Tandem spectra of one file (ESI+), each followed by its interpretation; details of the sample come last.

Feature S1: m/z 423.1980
86.0979:29  164.1082:57  196.1345:28  212.1302:37 [C14H16N2+•]  230.1401:100 [C14H18N2O+•]  274.0938:15 [C14H14N2O4+•]  339.1565:87 [C16H23N2O6+ (CH8O4 lost)]  340.1580:17  369.1665:20 [C17H25N2O7+ (3 H2O lost)]  387.1750:28 [C17H27N2O8+ (2 H2O lost)]
Ion C17H31N2O10+, likely [M+H]+ of C17H30N2O10; structure open. Likely class: Carboxylic acids and derivatives. Confidence 0.94. Elutes at 1.0 min.
Ranked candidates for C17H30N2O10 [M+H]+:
N-Fructosyl isoleucylglutamate, CCC(C)C(NCC1(O)OCC(O)C(O)C1O)C(=O)NC(CCC(=O)O)C(=O)O 0.14
CC(C)CC(NCC(=O)C(O)C(O)C(O)CO)C(=O)NC(CCC(=O)O)C(=O)O (in silico) 0.10
other 0.76

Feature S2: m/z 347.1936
84.0833:15  86.0972:100 [C5H12N+]  130.0506:17 [C5H8NO3+]  148.0606:16 [C5H10NO4+]  171.1497:18 [C9H19N2O+]  183.1128:19 [C9H15N2O2+]  216.0986:18 [C8H14N3O4+]  217.0819:36 [C8H13N2O5+]  230.1415:16  267.1348:17 [C13H19N2O4+ (CH8N2O2 lost)]
Ion C14H27N4O6+, likely [M+H]+ of C14H26N4O6; structure open. Likely class: Polypeptides. Confidence 0.98. Elutes at 1.0 min.
Ranked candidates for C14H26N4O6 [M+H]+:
Ile-Asn-Thr, CCC(C)C(N)C(=O)NC(CC(N)=O)C(=O)NC(C(=O)O)C(C)O 0.11
Leu-Asn-Thr, CC(C)CC(N)C(=O)NC(CC(N)=O)C(=O)NC(C(=O)O)C(C)O 0.09
other 0.80

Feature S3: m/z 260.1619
75.0567:6  84.0452:15 [C4H6NO+]  84.0821:12  86.0971:100 [C5H12N+]  87.0997:6  102.0546:5 [C4H8NO2+]  110.0717:5 [C5H8N3+]  129.0658:5  143.1184:64 [C7H15N2O+]  197.1285:8 [C10H17N2O2+ (CH5NO2 lost)]
Level 3: related to the [M+H]+ ion of Gly-Ile, CCC(C)C(NC(=O)CN)C(=O)O, with +C3H5NO (+71.0371 Da). So [M+H]+ of C11H21N3O4. Treat the relationship as a lead only. Elutes at 1.2 min.

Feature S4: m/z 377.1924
84.0820:9  116.0720:20  150.0930:12  198.1127:12 [C10H16NO3+]  215.1414:15  216.1247:100 [C13H16N2O+•]  217.1286:12  293.1503:37 [C15H21N2O4+ (CH8O4 lost)]  341.1734:27  359.1799:10 [C16H27N2O7+ (H2O lost)]
Ion C16H29N2O8+, likely [M+H]+ of C16H28N2O8; structure open. Likely class: Carboxylic acids and derivatives. Confidence 0.96. Elutes at 1.2 min.
Ranked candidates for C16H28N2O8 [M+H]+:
CC(C)C(NCC(=O)C(O)C(O)C(O)CO)C(=O)N1CCCC1C(=O)O (in silico) 0.14
other 0.86

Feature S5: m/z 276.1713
84.0819:98  86.0979:24  91.0550:100 [C7H7+]  112.0775:22  120.0817:95 [C8H10N+]  129.1033:24  175.0877:77  186.1292:23  231.1486:48 [C14H19N2O+ (CH3NO lost)]  259.1451:92 [C15H19N2O2+ (NH3 lost)]
Ion formula C15H22N3O2+; adduct and structure open. Likely class: Carboxylic acids and derivatives. Confidence 1.00. Elutes at 1.5 min.
Ranked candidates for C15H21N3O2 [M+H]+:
3-(4-aminobutyl)-6-benzylpiperazine-2,5-dione, NCCCCC1NC(=O)C(Cc2ccccc2)NC1=O 0.41
other 0.59

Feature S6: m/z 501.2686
86.0971:73 [C5H12N+]  157.1348:65  185.1318:42 [C14H17+]  203.1019:100 [C8H15N2O4+]  216.1236:30  241.0826:44  265.1166:24  279.1382:36  283.0939:44 [C12H15N2O6+]  317.1443:24 [C12H21N4O6+]
Ion C21H37N6O8+, likely [M+H]+ of C21H36N6O8; structure open. Likely class: Polypeptides. Confidence 0.93. Elutes at 1.5 min.
Ranked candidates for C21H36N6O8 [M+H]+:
CC(C)CC(NC(=O)C(C)N)C(=O)NC(CC(N)=O)C(=O)N1CCCC1C(=O)NC(CO)C(=O)O (in silico) 0.10
other 0.90

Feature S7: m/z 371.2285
84.0450:22 [C4H6NO+]  84.0810:78 [C5H10N+]  86.0973:51 [C5H12N+]  129.1052:68  130.0885:46  131.0894:21  147.1151:57  173.0900:19  197.1283:100 [C10H17N2O2+]  371.2325:43 [C17H31N4O5+ (precursor)]
Ion formula C17H31N4O5+; adduct and structure open. Confidence 0.97. Elutes at 1.6 min.

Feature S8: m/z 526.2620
86.0980:26  110.0720:98 [C5H8N3+]  138.0671:13 [C6H8N3O+]  156.0794:10  187.0738:13 [C10H9N3O+•]  209.1051:12 [C11H15NO3+•]  227.1149:100  437.2139:12 [C19H29N6O6+ (C3H7NO2 lost)]  508.2487:17 [C22H34N7O7+ (H2O lost)]  526.2647:17 [C22H36N7O8+ (precursor)]
Ion C22H36N7O8+, likely [M+H]+ of C22H35N7O8; structure open. Likely class: Polypeptides. Confidence 0.96. Elutes at 1.6 min.
Ranked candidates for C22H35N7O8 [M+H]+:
CCC(C)C(NC(=O)CNC(=O)C(N)CCC(=O)O)C(=O)NC(Cc1cnc[nH]1)C(=O)NC(C)C(=O)O (in silico) 0.14
CC(C)CC(NC(=O)CNC(=O)C(N)CCC(=O)O)C(=O)NC(Cc1cnc[nH]1)C(=O)NC(C)C(=O)O 0.08
other 0.78

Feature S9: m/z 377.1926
86.0979:20  116.0704:21 [C5H10NO2+]  141.1033:8  150.0913:12 [C9H12NO+]  198.1128:17 [C10H16NO3+]  216.1252:100 [C13H16N2O+•]  217.1259:12  293.1500:26 [C15H21N2O4+ (CH8O4 lost)]  341.1714:43 [C16H25N2O6+ (2 H2O lost)]  359.1771:10
Ion C16H29N2O8+, likely [M+H]+ of C16H28N2O8; structure open. Likely class: Carboxylic acids and derivatives. Confidence 0.94. Elutes at 1.7 min.
Ranked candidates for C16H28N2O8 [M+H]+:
CC(C)C(NCC(=O)C(O)C(O)C(O)CO)C(=O)N1CCCC1C(=O)O (in silico) 0.14
other 0.86

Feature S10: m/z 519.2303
84.0459:39  86.0972:40 [C5H12N+]  102.0561:32  130.0512:17  148.0613:25 [C5H10NO4+]  197.1289:49 [C10H17N2O2+]  215.1412:100 [C13H17N3+•]  241.0830:39 [C10H13N2O5+]  243.1358:24 [C14H17N3O+•]  259.0932:50 [C10H15N2O6+]
Ion C21H35N4O11+, likely [M+H]+ of C21H34N4O11; structure open. Likely class: Polypeptides. Confidence 0.99. Elutes at 1.8 min.
Ranked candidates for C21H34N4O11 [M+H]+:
CC(C)CC(NC(=O)C(N)CCC(=O)O)C(=O)NC(CCC(=O)O)C(=O)NC(CCC(=O)O)C(=O)O (in silico) 0.15
other 0.85

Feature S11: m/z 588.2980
187.1099:48 [C11H13N3+•]  202.0835:51 [C8H8N7+]  259.1075:15 [C14H15N2O3+]  268.0950:17 [C12H10N7O+]  275.1395:11 [C15H19N2O3+]  285.1197:100 [C11H17N4O5+]  286.1187:13 [C15H16N3O3+]  303.1323:37  356.1996:13  384.1909:15 [C21H26N3O4+]
Ion C24H42N7O10+, likely [M+H]+ of C24H41N7O10; structure open. Likely class: Carboxylic acids and derivatives. Confidence 0.94. Elutes at 2.2 min.

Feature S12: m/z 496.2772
136.0763:10 [C8H10NO+]  183.0786:15 [C11H9N3+•]  183.1503:93 [C10H19N2O+]  184.1544:12  211.1465:11  238.1198:13  266.1149:100  267.1184:10  351.2034:65 [C17H27N4O4+]  352.2041:20
Ion C23H38N5O7+, likely [M+H]+ of C23H37N5O7; structure open. Likely class: Polypeptides. Confidence 0.97. Elutes at 2.7 min.
Ranked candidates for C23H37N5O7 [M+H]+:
CCC(C)C(NC(=O)C1CCCN1C(=O)CNC(=O)C1CCC(=O)N1)C(=O)NC(C(=O)O)C(C)C (in silico) 0.15
CC(C)CC(NC(=O)C1CCCN1C(=O)CNC(=O)C1CCC(=O)N1)C(=O)NC(C(=O)O)C(C)C (in silico) 0.04
other 0.81

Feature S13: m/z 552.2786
86.0985:6  229.1544:7 [C11H21N2O3+]  296.1385:18  324.1346:7 [C18H18N3O3+]  342.1447:28  438.2100:8 [C21H29N5NaO4+]  439.1947:100 [C21H28N4NaO5+]  440.1978:26  441.2010:6  552.2792:99 [C27H39N5NaO6+ (precursor)]
Ion C27H39N5NaO6+, likely [M+Na]+ of C27H39N5O6; structure open. Likely class: Polypeptides. Confidence 0.98. Elutes at 2.8 min.
Ranked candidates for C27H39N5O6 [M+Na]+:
CCC(C)C(NC(=O)C1CCCN1C(=O)C(Cc1ccccc1)NC(=O)C1CCCN1C(=O)CN)C(=O)O 0.48
CC(C)CC(NC(=O)C1CCCN1C(=O)C(Cc1ccccc1)NC(=O)C1CCCN1C(=O)CN)C(=O)O 0.11
other 0.41

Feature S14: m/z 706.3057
86.0975:14  120.0807:10 [C8H10N+]  212.1013:12  217.0840:11  229.1562:35 [C9H18FN6+]  440.2514:21  562.7559:16  598.2656:24  598.7684:15  706.3065:100 [C38H38F2N9O3+ (precursor)]
Best formula C38H37F2N9O3 as [M+H]+; not identified further. Elutes at 2.9 min.

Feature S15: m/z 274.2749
88.0753:33 [C4H10NO+]  89.0779:3  99.9883:6  102.0904:6 [C5H12NO+]  106.0875:15  162.0290:4  174.9854:3  230.2522:4  256.2643:26 [C16H34NO+ (H2O lost)]  274.2747:100 [C16H36NO2+ (precursor)]
Ion C16H36NO2+, likely [M+H]+ of C16H35NO2; structure open. Confidence 0.90. Elutes at 4.4 min.
Ranked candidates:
Lauryldiethanolamine, CCCCCCCCCCCCN(CCO)CCO as [M+H]+ 0.38
Palmitic acid, CCCCCCCCCCCCCCCC(=O)O as [M+NH4]+ 0.12
other 0.50

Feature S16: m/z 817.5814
355.2641:100 [C24H35O2+]  356.2675:24  357.2712:6  373.2742:56 [C24H37O3+]  374.2771:17
Ion formula C48H81O10+; adduct and structure open. Likely class: Steroids and steroid derivatives. Confidence 1.00. Elutes at 4.8 min.
Ranked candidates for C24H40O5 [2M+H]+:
cholic acid, CC(CCC(=O)O)C1CCC2C3C(O)CC4CC(O)CCC4(C)C3CC(O)C12C 0.30
other 0.70

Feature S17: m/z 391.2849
145.1020:76 [C11H13+]  149.1348:25  199.1497:25  201.1673:18  213.1655:17  215.1805:25 [C16H23+]  309.2596:100  310.2618:28  337.2531:17 [C24H33O+ (3 H2O lost)]  355.2636:48 [C24H35O2+ (2 H2O lost)]
Neutral formula C24H38O4 ([M+H]+); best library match 12-Ketolithocholic acid, SMILES CC(CCC(=O)O)C1CCC2C3CCC4CC(O)CCC4(C)C3CC(=O)C12C. Class: Lipids and lipid-like molecules / Steroids and steroid derivatives. Elutes at 5.4 min.

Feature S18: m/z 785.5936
339.2701:10 [C24H35O+]  357.2802:100 [C24H37O2+]  358.2844:24  359.2855:4
Ion formula C48H81O8+; adduct and structure open. Likely class: Steroids and steroid derivatives. Confidence 1.00. Elutes at 5.9 min.
Ranked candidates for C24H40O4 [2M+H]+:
Deoxycholic acid, CC(CCC(=O)O)C1CCC2C3CCC4CC(O)CCC4(C)C3CC(O)C12C 0.30
ChenoDeoxyCholic acid, CC(CCC(=O)O)C1CCC2C3C(O)CC4CC(O)CCC4(C)C3CCC12C 0.13
Hyodeoxycholic acid, CC(CCC(=O)O)C1CCC2C3CC(O)C4CC(O)CCC4(C)C3CCC12C 0.05
CC(CCC(=O)O)C1CCC2C3CCC4CC(O)CCC4(C)C3C(O)CC12C 0.04
1beta,3alpha-Dihydroxy-5beta-cholan-24-oic Acid, CC(CCC(=O)O)C1CCC2C3CCC4CC(O)CC(O)C4(C)C3CCC12C 0.03
other 0.45

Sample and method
Source given for the study: multiple bacteria species
Acquired on: maXis
Strain: Collinsella sp. 4_8_47FAA
Material: bacterial culture
Extract: methanol
Time: 72 h anaerobic incubation
Medium: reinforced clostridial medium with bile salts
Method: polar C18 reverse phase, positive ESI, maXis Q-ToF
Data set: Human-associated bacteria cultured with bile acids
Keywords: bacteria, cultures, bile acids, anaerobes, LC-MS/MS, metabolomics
